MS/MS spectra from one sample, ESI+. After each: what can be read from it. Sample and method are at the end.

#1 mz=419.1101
* mz=419.1111 int=100 [precursor]
* mz=255.0628 int=26 [C13H12NaO4+]
* mz=238.0602 int=4 [C13H11NaO3+•]
* mz=237.0525 int=2 [C13H10NaO3+]
* mz=211.0366 int=16 [C11H8NaO3+]
* mz=205.0475 int=2 [C9H10NaO4+]
* mz=203.1070 int=4 [C13H15O2+]
* mz=187.0744 int=2
* mz=187.0371 int=18 [C9H8NaO3+]
* mz=177.0918 int=2 [C11H13O2+]
* mz=165.0549 int=35 [C9H9O3+]
* mz=163.0755 int=6 [C10H11O2+]
* mz=153.0553 int=4 [C8H9O3+]
* mz=137.0599 int=8 [C8H9O2+]
What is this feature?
Likely formula C22H20O7 ([M+Na]+, ion C22H20NaO7+). Likely class: Azaphilones. Retention time: 7.0 min.
Chance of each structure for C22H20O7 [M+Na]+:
  CC=CC1=CC2=CC(=O)C(C)(OC(=O)c3c(C)cc(O)cc3OC)C(=O)C2=CO1, p=0.30
  none of these, p=0.70

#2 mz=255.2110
* mz=255.2108 int=100 [precursor]
* mz=232.9285 int=9
* mz=213.1644 int=9 [C16H21+]
* mz=212.0339 int=16
* mz=199.1483 int=35 [C15H19+]
* mz=185.1326 int=25 [C14H17+]
* mz=171.1171 int=17 [C13H15+]
* mz=159.1169 int=10 [C12H15+]
* mz=157.1016 int=15 [C12H13+]
* mz=145.1016 int=12 [C11H13+]
* mz=143.0858 int=9 [C11H11+]
* mz=131.0859 int=8 [C10H11+]
* mz=119.0856 int=9 [C9H11+]
* mz=109.1014 int=7 [C8H13+]
Annotation?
Composition C19H27+; not identified further. Retention time: 7.0 min.

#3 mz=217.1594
* mz=217.1592 int=100 [precursor]
* mz=199.1491 int=29 [C15H19+]
* mz=194.9823 int=22
* mz=176.9723 int=71
* mz=175.1119 int=19 [C12H15O+]
* mz=159.1166 int=23 [C12H15+]
* mz=157.1017 int=22 [C12H13+]
* mz=147.1172 int=27 [C11H15+]
* mz=143.0857 int=20 [C11H11+]
* mz=135.1165 int=21 [C10H15+]
* mz=133.1014 int=24 [C10H13+]
* mz=128.9509 int=27
* mz=107.0857 int=87 [C8H11+]
* mz=105.0699 int=27 [C8H9+]
What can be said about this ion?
Composition C15H21O+; not identified further. Retention time: 7.1 min.

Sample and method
Instrument: Q-Exactive plus
Preparation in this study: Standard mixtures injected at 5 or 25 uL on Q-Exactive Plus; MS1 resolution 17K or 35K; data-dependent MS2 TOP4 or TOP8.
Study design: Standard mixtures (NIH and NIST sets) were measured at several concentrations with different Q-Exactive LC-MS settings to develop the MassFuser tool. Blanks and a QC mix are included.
Method: MS1 resolution 17K, TOP4
Run type: standard
Material: NIH standard mixture
Dose: concentration level 1
Dataset: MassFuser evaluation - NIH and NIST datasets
